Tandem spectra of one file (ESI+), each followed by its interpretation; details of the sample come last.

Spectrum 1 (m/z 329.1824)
strong (>30%): 87.055 [C3H7N2O+] 100.076 [C5H10NO+] 116.071 [C5H10NO2+] 187.108 [C8H15N2O3+ (loss of C6H10N2O2)] 195.077 [C9H11N2O3+ (loss of C5H14N2O2)] 196.061 [C9H10NO4+ (loss of C5H15N3O)] 213.087 [C9H13N2O4+ (loss of C5H12N2O)] 230.114 [C9H16N3O4+ (loss of C5H9NO)] 329.182 [C14H25N4O5+ (precursor)]
medium (5-30%): 99.092 [C5H11N2+] 115.087 [C5H11N2O+] 133.061 [C4H9N2O3+ (loss of C10H16N2O2)] 151.087 [C8H11N2O+ (loss of C6H14N2O4)] 171.077 [C7H11N2O3+ (loss of C7H14N2O2)] 186.124 [C8H16N3O2+ (loss of C6H9NO3)] 196.108 [C9H14N3O2+ (loss of C5H11NO3)] 197.092 [C9H13N2O3+ (loss of C5H12N2O2)] 212.103 [C9H14N3O3+ (loss of C5H11NO2)] 214.119 [C9H16N3O3+ (loss of C5H9NO2)] 232.130 [C9H18N3O4+ (loss of C5H7NO)] 312.156 [C14H22N3O5+ (loss of NH3)]
weak (<5%): 84.081 125.071 [C6H9N2O+] 143.082 169.097 179.081 187.003 215.103
Interpretation: Likely formula C14H24N4O5 ([M+H]+, ion C14H25N4O5+). Estimated probability 1.00. Eluted at 36 s.
Chance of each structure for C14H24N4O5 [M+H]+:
Val-Asn-Pro, CC(C)C(N)C(=O)NC(CC(N)=O)C(=O)N1CCCC1C(=O)O: 0.15
NCCCCC(=O)NC(CC(N)=O)C(=O)N1CCCC1C(=O)O (in silico): 0.08
other: 0.77

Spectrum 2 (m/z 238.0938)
strong (>30%): 178.073 [C7H8N5O+ (loss of C2H4O2)] 220.083 [C9H10N5O2+ (loss of H2O)] 238.094 [C9H12N5O3+ (precursor)]
medium (5-30%): 86.096 175.119 177.065 [C7H7N5O+•] 192.073 192.088 [C8H10N5O+ (loss of CH2O2)] 194.067 [C7H8N5O2+ (loss of C2H4O)] 202.072 [C9H8N5O+ (loss of 2 H2O)] 221.069
weak (<5%): 75.969 84.081 147.066 180.052 192.125
Interpretation: Neutral formula C9H11N5O3 ([M+H]+); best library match Biopterin, SMILES CC(O)C(O)c1cnc2[nH]c(N)nc(=O)c2n1. Eluted at 38 s.

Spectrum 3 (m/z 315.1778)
strong (>30%): 116.071 [C5H10NO2+ (loss of C7H13N5O2)] 175.119 [C6H15N4O2+ (loss of C6H8N2O2)] 272.172 [C11H22N5O3+ (loss of HNCO)] 298.151 [C12H20N5O4+ (loss of NH3)] 315.178 [C12H23N6O4+ (precursor)]
medium (5-30%): 112.087 [C5H10N3+] 115.087 [C5H11N2O+] 122.072 [C6H8N3+ (loss of C6H15N3O4)] 139.098 [C6H11N4+ (loss of C6H12N2O4)] 140.082 [C6H10N3O+ (loss of C6H13N3O3)] 141.066 [C6H9N2O2+ (loss of C6H14N4O2)] 157.109 [C6H13N4O+ (loss of C6H10N2O3)] 158.093 [C6H12N3O2+ (loss of C6H11N3O2)] 183.088 [C7H11N4O2+ (loss of C5H12N2O2)] 195.113 [C10H15N2O2+ (loss of C2H8N4O2)] 200.114 [C7H14N5O2+ (loss of C5H9NO2)] 201.099 [C7H13N4O3+ (loss of C5H10N2O)] 210.070 213.124 [C10H17N2O3+ (loss of C2H6N4O)] 218.125 [C7H16N5O3+ (loss of C5H7NO)] 238.119 [C11H16N3O3+ (loss of CH7N3O)] 239.103 251.097 254.161 [C11H20N5O2+ (loss of CH3NO2)] 255.145 [C11H19N4O3+ (loss of CH4N2O)] 279.190
weak (<5%): 131.016 269.108
Interpretation: Likely formula C12H22N6O4 ([M+H]+, ion C12H23N6O4+). Estimated probability 0.99. Eluted at 40 s.

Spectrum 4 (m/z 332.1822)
strong (>30%): 125.071 [C6H9N2O+] 167.082 [C8H11N2O2+ (loss of C6H15NO4)] 211.108 [C10H15N2O3+ (loss of C4H11NO3)]
medium (5-30%): 83.061 [C4H7N2+] 84.045 [C4H6NO+] 104.071 [C4H10NO2+] 110.060 [C6H8NO+] 151.087 [C8H11N2O+ (loss of C6H15NO5)] 159.028 [C6H7O5+ (loss of C8H19N3O)] 169.097 [C8H13N2O2+ (loss of C6H13NO4)] 314.171 [C14H24N3O5+ (loss of H2O)]
weak (<5%): 86.060 109.076 127.087 [C6H11N2O+] 152.071 [C8H10NO2+ (loss of C6H16N2O4)] 193.097 210.124 254.151 255.134 291.070
Interpretation: Likely formula C14H25N3O6 ([M+H]+, ion C14H26N3O6+). Estimated probability 0.75. Eluted at 40 s.

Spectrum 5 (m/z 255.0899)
strong (>30%): 85.029 [C4H5O2+ (loss of C5H14O4S)] 91.039 [C3H7O3+ (loss of C6H12O3S)] 97.029 [C5H5O2+ (loss of C4H14O4S)] 145.050 [C6H9O4+ (loss of C3H10O2S)]
medium (5-30%): 93.037 [C3H9OS+ (loss of C6H10O5)] 99.044 [C5H7O2+ (loss of C4H12O4S)] 115.039 [C5H7O3+ (loss of C4H12O3S)] 127.039 [C6H7O3+ (loss of C3H12O3S)] 163.060 [C6H11O5+ (loss of C3H8OS)] 195.133 196.116 213.923
weak (<5%): 113.964 150.068 195.114 237.124 252.979
Interpretation: Likely formula C9H18O6S ([M+H]+, ion C9H19O6S+). Estimated probability 0.93. Eluted at 40 s.

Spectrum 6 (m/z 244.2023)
strong (>30%): 100.076 [C5H10NO+ (loss of C7H16N2O)] 244.202 [C12H26N3O2+ (precursor)]
medium (5-30%): 114.092 [C6H12NO+ (loss of C6H14N2O)] 128.107 [C7H14NO+ (loss of C5H12N2O)] 227.176 [C12H23N2O2+ (loss of NH3)]
weak (<5%): 84.081 145.134 226.191
Interpretation: Likely formula C12H25N3O2 ([M+H]+, ion C12H26N3O2+). Class: Carboxylic acids and derivatives. Estimated probability 0.96. Eluted at 41 s.
Chance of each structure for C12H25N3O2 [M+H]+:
CCC(=O)NCCCCNCCCNC(C)=O (in silico): 0.11
CCC(=O)NCCCNCCCCNC(C)=O (in silico): 0.05
other: 0.84

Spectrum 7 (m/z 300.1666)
strong (>30%): 185.104 [C7H13N4O2+ (loss of C5H9NO2)] 255.145 [C11H19N4O3+ (loss of CH3NO)] 300.167 [C12H22N5O4+ (precursor)]
medium (5-30%): 112.087 [C5H10N3+ (loss of C7H12N2O4)] 115.087 [C5H11N2O+ (loss of C7H11N3O3)] 116.071 [C5H10NO2+ (loss of C7H12N4O2)] 143.082 [C6H11N2O2+ (loss of C6H11N3O2)] 158.093 [C6H12N3O2+ (loss of C6H10N2O2)] 203.114 [C7H15N4O3+ (loss of C5H7NO)] 241.118 [C11H17N2O4+ (loss of CH5N3)]
weak (<5%): 97.076 98.060 [C5H8NO+] 129.102 140.082 [C6H10N3O+ (loss of C6H12N2O3)] 157.109 [C6H13N4O+ (loss of C6H9NO3)] 175.119 [C6H15N4O2+ (loss of C6H7NO2)] 195.113 [C10H15N2O2+ (loss of C2H7N3O2)] 238.119 [C11H16N3O3+ (loss of CH6N2O)] 240.134 [C11H18N3O3+ (loss of CH4N2O)] 254.162 [C11H20N5O2+ (loss of CH2O2)] 272.172 [C11H22N5O3+ (loss of CO)]
Interpretation: Likely formula C12H21N5O4 ([M+H]+, ion C12H22N5O4+). Estimated probability 0.94. Eluted at 44 s.
Chance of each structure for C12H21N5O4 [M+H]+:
N=C(N)NCCCC(NC=O)C(=O)N1CCCC1C(=O)O (in silico): 0.15
other: 0.85

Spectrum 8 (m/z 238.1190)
strong (>30%): 123.055 [C6H7N2O+ (loss of C5H9NO2)] 238.119 [C11H16N3O3+ (precursor)]
medium (5-30%): 81.045 [C4H5N2+ (loss of C7H11NO3)] 116.071 [C5H10NO2+ (loss of C6H6N2O)] 141.066 [C6H9N2O2+ (loss of C5H7NO)]
weak (<5%): 95.060
Interpretation: Likely formula C11H15N3O3 ([M+H]+, ion C11H16N3O3+). Class: Carboxylic acids and derivatives. Estimated probability 0.99. Eluted at 45 s.
Chance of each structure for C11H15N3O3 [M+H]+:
O=C(O)C1CCCN1C(=O)CCc1c[nH]cn1 (in silico): 0.21
other: 0.79

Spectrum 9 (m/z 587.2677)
strong (>30%): 187.108 [C8H15N2O3+]
medium (5-30%): 84.045 [C4H6NO+] 102.055 [C4H8NO2+] 161.092 [C6H13N2O3+] 231.098 [C9H15N2O5+] 241.082 [C10H13N2O5+] 258.146 [C11H20N3O4+] 259.093 [C10H15N2O6+] 284.125 [C12H18N3O5+] 312.120 [C13H18N3O6+] 330.130 [C13H20N3O7+] 401.168 [C16H25N4O8+ (loss of C8H14N2O3)]
weak (<5%): 169.097 195.076 [C9H11N2O3+] 201.087 213.087 [C9H13N2O4+] 355.161 383.157 [C16H23N4O7+]
Interpretation: Likely formula C24H38N6O11 ([M+H]+, ion C24H39N6O11+). Estimated probability 0.93. Eluted at 48 s.
Chance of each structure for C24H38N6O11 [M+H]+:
CC(NC(=O)C1CCCN1C(=O)C(C)NC(=O)C(C)NC(=O)C(CCC(=O)O)NC(=O)C(N)CCC(=O)O)C(=O)O (in silico): 0.20
other: 0.80

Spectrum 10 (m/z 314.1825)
strong (>30%): 116.071 [C5H10NO2+ (loss of C8H14N4O2)] 314.183 [C13H24N5O4+ (precursor)]
medium (5-30%): 100.076 [C5H10NO+] 139.087 [C7H11N2O+ (loss of C6H13N3O3)] 142.098 [C6H12N3O+ (loss of C7H12N2O3)] 158.081 [C7H12NO3+ (loss of C6H12N4O)] 173.092 [C7H13N2O3+ (loss of C6H11N3O)] 217.130 [C8H17N4O3+ (loss of C5H7NO)] 255.134 [C12H19N2O4+ (loss of CH5N3)]
weak (<5%): 82.066 [C5H8N+] 101.892 112.076 [C6H10NO+] 140.071 148.110 182.093 [C8H12N3O2+ (loss of C5H12N2O2)] 199.118 [C8H15N4O2+ (loss of C5H9NO2)] 235.868 254.150 [C12H20N3O3+ (loss of CH4N2O)] 260.802 268.099 280.200 297.159
Interpretation: Likely formula C13H23N5O4 ([M+H]+, ion C13H24N5O4+). Estimated probability 0.98. Eluted at 55 s.
Chance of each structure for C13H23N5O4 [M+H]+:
NC(N)=NCCCCC(=O)NCC(=O)N1CCCC1C(=O)O (in silico): 0.20
other: 0.80

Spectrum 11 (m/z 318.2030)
strong (>30%): 128.107 [C7H14NO+ (loss of C7H14N2O4)] 173.129 [C8H17N2O2+ (loss of C6H11NO3)] 201.124 [C9H17N2O3+ (loss of C5H11NO2)] 219.134 [C9H19N2O4+ (loss of C5H9NO)]
medium (5-30%): 86.097 [C5H12N+] 110.071 [C5H8N3+] 118.087 [C5H12NO2+] 138.092 [C8H12NO+ (loss of C6H16N2O4)] 155.118 [C8H15N2O+ (loss of C6H13NO4)] 183.113 [C9H15N2O2+ (loss of C5H13NO3)] 229.119 [C10H17N2O4+ (loss of C4H11NO)] 300.192 [C14H26N3O4+ (loss of H2O)]
weak (<5%): 111.092 [C6H11N2+] 116.071 120.081 129.103 132.102 318.203 [C14H28N3O5+ (precursor)]
Interpretation: Likely formula C14H27N3O5 ([M+H]+, ion C14H28N3O5+). Estimated probability 1.00. Eluted at 121 s.
Chance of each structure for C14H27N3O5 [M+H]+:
Val-Thr-Val, CC(C)C(N)C(=O)NC(C(=O)NC(C(=O)O)C(C)C)C(C)O: 0.24
other: 0.76

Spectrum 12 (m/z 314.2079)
strong (>30%): 116.071 [C5H10NO2+ (loss of C10H18N2O2)] 199.144 [C10H19N2O2+ (loss of C5H9NO2)]
medium (5-30%): 100.076 [C5H10NO+] 153.139 [C9H17N2+ (loss of C6H11NO4)] 154.123 [C9H16NO+ (loss of C6H12N2O3)] 182.118 [C10H16NO2+ (loss of C5H12N2O2)] 215.139 [C10H19N2O3+ (loss of C5H9NO)] 297.182 [C15H25N2O4+ (loss of NH3)] 314.208 [C15H28N3O4+ (precursor)]
weak (<5%): 83.049 85.029 [C4H5O2+]
Interpretation: Ion formula C15H28N3O4+; adduct and structure open. Estimated probability 0.99. Eluted at 122 s.

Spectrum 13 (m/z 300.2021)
strong (>30%): 89.060 [C4H9O2+] 133.086 [C6H13O3+ (loss of C6H17NO4)] 283.176 [C12H27O7+ (loss of NH3)]
medium (5-30%): 86.097 116.071 141.102 157.134 169.097 173.092 177.112 195.123 [C8H19O5+ (loss of C4H11NO2)] 239.150 [C10H23O6+ (loss of C2H7NO)]
weak (<5%): 84.081 143.118 147.114 187.109 229.155 283.208
Interpretation: Hexaethylene glycol, OCCOCCOCCOCCOCCOCCO; C12H26O7, [M+NH4]+. No standard was run. Estimated probability 0.91. Eluted at 123 s.
Chance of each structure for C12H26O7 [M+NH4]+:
Hexaethylene glycol, OCCOCCOCCOCCOCCOCCO: 0.91
other: 0.09

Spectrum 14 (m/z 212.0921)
strong (>30%): 184.097 [C9H14NO3+ (loss of CO)] 212.092 [C10H14NO4+ (precursor)]
medium (5-30%): 86.097 88.953 110.071 194.082 [C10H12NO3+ (loss of H2O)]
Interpretation: Ion formula C10H14NO4+; adduct and structure open. Estimated probability 0.99. Eluted at 123 s.

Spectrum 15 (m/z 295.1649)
strong (>30%): 120.081 [C8H10N+ (loss of C7H13NO4)] 136.076 [C8H10NO+ (loss of C7H13NO3)] 295.169 [C15H23N2O4+ (precursor)]
medium (5-30%): 84.045 [C4H6NO+] 84.081 [C5H10N+] 86.097 [C5H12N+] 130.050 130.087 [C6H12NO2+ (loss of C9H11NO2)] 150.078 161.108 166.087 [C9H12NO2+ (loss of C6H11NO2)] 182.081
weak (<5%): 90.091 91.055 [C7H7+] 116.070 119.049 [C8H7O+ (loss of C7H16N2O3)] 121.065 [C8H9O+ (loss of C7H14N2O3)] 132.102 [C6H14NO2+ (loss of C9H9NO2)] 182.046 186.093 232.096
Interpretation: C15H22N2O4, [M+H]+: H-Tyr-Leu-OH or an isomer (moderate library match). C(=O)(O)C(CC(C)C)NC(=O)C(N)Cc1ccc(O)cc1. Eluted at 124 s.

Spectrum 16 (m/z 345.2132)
strong (>30%): 86.097 [C5H12N+] 89.060 [C4H9O2+] 141.102 [C7H13N2O+] 186.124 [C8H16N3O2+ (loss of C7H13NO3)] 200.140 [C9H18N3O2+ (loss of C6H11NO3)] 214.119 [C9H16N3O3+ (loss of C6H13NO2)]
medium (5-30%): 87.055 [C3H7N2O+] 90.063 116.070 [C5H10NO2+] 127.087 [C6H11N2O+] 132.102 [C6H14NO2+] 133.086 [C6H13O3+] 134.089 155.118 [C8H15N2O+ (loss of C7H14N2O4)] 166.086 [C9H12NO2+ (loss of C6H17N3O3)] 169.098 [C8H13N2O2+ (loss of C7H16N2O3)] 183.113 [C9H15N2O2+ (loss of C6H14N2O3)] 187.108 [C8H15N2O3+ (loss of C7H14N2O2)] 197.092 [C9H13N2O3+ (loss of C6H16N2O2)] 201.123 [C9H17N2O3+ (loss of C6H12N2O2)] 212.092 [C10H14NO4+ (loss of C5H15N3O)] 228.134 [C10H18N3O3+ (loss of C5H11NO2)] 229.119 [C10H17N2O4+ (loss of C5H12N2O)] 231.171 [C11H23N2O3+ (loss of C4H6N2O2)] 246.145 [C10H20N3O4+ (loss of C5H9NO)] 282.182 [C14H24N3O3+ (loss of CH5NO2)] 311.160 328.209
Interpretation: Likely formula C15H28N4O5 ([M+H]+, ion C15H29N4O5+). Estimated probability 0.96. Eluted at 125 s.

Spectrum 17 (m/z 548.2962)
strong (>30%): 86.097 [C5H12N+] 120.081 [C8H10N+] 129.102 [C6H13N2O+] 201.124 [C9H17N2O3+]
medium (5-30%): 84.081 [C5H10N+] 87.055 [C3H7N2O+] 110.071 [C5H8N3+] 116.071 [C5H10NO2+] 130.087 [C6H12NO2+] 173.129 [C8H17N2O2+] 175.108 [C7H15N2O3+] 185.092 [C8H13N2O3+] 187.146 199.181 [C11H23N2O+] 200.140 [C9H18N3O2+] 203.103 [C8H15N2O4+] 207.114 [C11H15N2O2+] 215.140 [C10H19N2O3+] 219.134 [C9H19N2O4+] 219.152 229.118 [C10H17N2O4+] 247.145 [C14H19N2O2+] 284.161 [C13H22N3O4+] 312.157 [C14H22N3O5+] 320.183 [C13H26N3O6+] 330.166 [C14H24N3O6+] 413.202 [C18H29N4O7+ (loss of C5H13NO3)] 433.245
Interpretation: Likely formula C23H41N5O10 ([M+H]+, ion C23H42N5O10+). Estimated probability 0.91. Eluted at 126 s.

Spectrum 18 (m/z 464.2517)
strong (>30%): 86.097 [C5H12N+] 120.081 [C8H10N+] 205.098 [C11H13N2O2+] 276.135 [C14H18N3O3+ (loss of C8H16N2O3)]
medium (5-30%): 157.134 [C8H17N2O+] 177.102 [C10H13N2O+] 185.129 [C9H17N2O2+] 189.124 [C8H17N2O3+] 231.114 [C13H15N2O2+] 361.224 [C19H29N4O3+ (loss of C3H5NO3)] 389.218 [C20H29N4O4+ (loss of C2H5NO2)] 464.250 [C22H34N5O6+ (precursor)]
weak (<5%): 101.071 116.071 129.066 132.081 242.152 260.161 365.181
Interpretation: Likely formula C22H33N5O6 ([M+H]+, ion C22H34N5O6+). Estimated probability 0.94. Eluted at 128 s.
Chance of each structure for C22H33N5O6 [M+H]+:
CCC(C)C(NC(=O)C(C)NC(=O)CNC(=O)C(N)Cc1ccccc1)C(=O)NCC(=O)O (in silico): 0.16
other: 0.84

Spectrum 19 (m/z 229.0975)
strong (>30%): 181.098 183.092 [C12H11N2+ (loss of CH2O2)] 229.097 [C13H13N2O2+ (precursor)]
medium (5-30%): 86.096 99.044 [C5H7O2+ (loss of C8H6N2)] 119.086 [C9H11+ (loss of C4H2N2O2)] 144.109 165.092 188.070 [C11H10NO2+ (loss of C2H3N)]
weak (<5%): 149.096
Interpretation: Ion formula C13H13N2O2+; adduct and structure open. Estimated probability 0.98. Eluted at 130 s.
Chance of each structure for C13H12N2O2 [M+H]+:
CC1=NC(C(=O)O)Cc2c1[nH]c1ccccc21: 0.16
1,4,10,10a-tetrahydrophenazine-1-carboxylic acid, O=C(O)C1C=CCC2=Nc3ccccc3NC21: 0.05
2-[1-(2-cyanoethyl)indol-3-yl]acetic acid, N#CCCn1cc(CC(=O)O)c2ccccc21: 0.04
2-(ethynylamino)-3-(1H-indol-3-yl)propanoic acid, C#CNC(Cc1c[nH]c2ccccc12)C(=O)O: 0.03
other: 0.72

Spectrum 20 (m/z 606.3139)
strong (>30%): 215.139 [C10H19N2O3+]
medium (5-30%): 136.076 [C8H10NO+] 265.119 [C13H17N2O4+] 293.114 [C14H17N2O5+] 314.208 [C15H28N3O4+]
weak (<5%): 86.097 110.072 120.081 169.134 392.180 493.234
Interpretation: Likely formula C29H43N5O9 ([M+H]+, ion C29H44N5O9+). Estimated probability 0.97. Eluted at 131 s.
Chance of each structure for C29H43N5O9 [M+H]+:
CC(C)C(NC(=O)C1CCCN1C(=O)C(NC(=O)C(CCC(=O)O)NC(=O)C(N)Cc1ccc(O)cc1)C(C)C)C(=O)O (in silico): 0.17
other: 0.83

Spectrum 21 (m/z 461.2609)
strong (>30%): 86.097 [C5H12N+] 217.082 [C8H13N2O5+]
medium (5-30%): 132.102 [C6H14NO2+] 144.066 [C6H10NO3+] 171.077 [C7H11N2O3+] 189.087 [C7H13N2O4+] 199.072 [C8H11N2O4+] 205.047 245.186 [C12H25N2O3+] 312.156 [C14H22N3O5+ (loss of C6H15NO3)] 330.166 [C14H24N3O6+ (loss of C6H13NO2)]
weak (<5%): 88.039 103.039 126.055 [C6H8NO2+] 154.050 199.181 [C11H23N2O+] 284.162
Interpretation: Likely formula C20H36N4O8 ([M+H]+, ion C20H37N4O8+). Class: Polypeptides. Estimated probability 0.97. Eluted at 131 s.

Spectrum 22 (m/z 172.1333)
strong (>30%): 99.081 [C6H11O+ (loss of C3H7NO)] 109.101 [C8H13+ (loss of CH5NO2)] 154.123 [C9H16NO+ (loss of H2O)] 172.133 [C9H18NO2+ (precursor)]
medium (5-30%): 95.086 [C7H11+ (loss of C2H7NO2)] 114.092 [C6H12NO+ (loss of C3H6O)] 119.086 [C9H11+ (loss of 2 H2O + NH3)] 130.967 136.113 [C9H14N+ (loss of 2 H2O)] 137.096 [C9H13O+ (loss of H2O + NH3)] 148.977
weak (<5%): 81.070 89.940 91.054 [C7H7+ (loss of C2H11NO2)] 93.070 98.097 107.951 111.117 116.107 125.961 126.092 130.087
Interpretation: Ion formula C9H18NO2+; adduct and structure open. Estimated probability 1.00. Eluted at 134 s.

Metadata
Organism: Mus musculus
Acquired on: Q Exactive
Preparation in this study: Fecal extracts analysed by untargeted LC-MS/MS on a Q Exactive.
Medium: high-fat diet
Treatment: BSH inactive (BSH-)
Material: feces
Project: BSH diet mouse fecal QE
Accession: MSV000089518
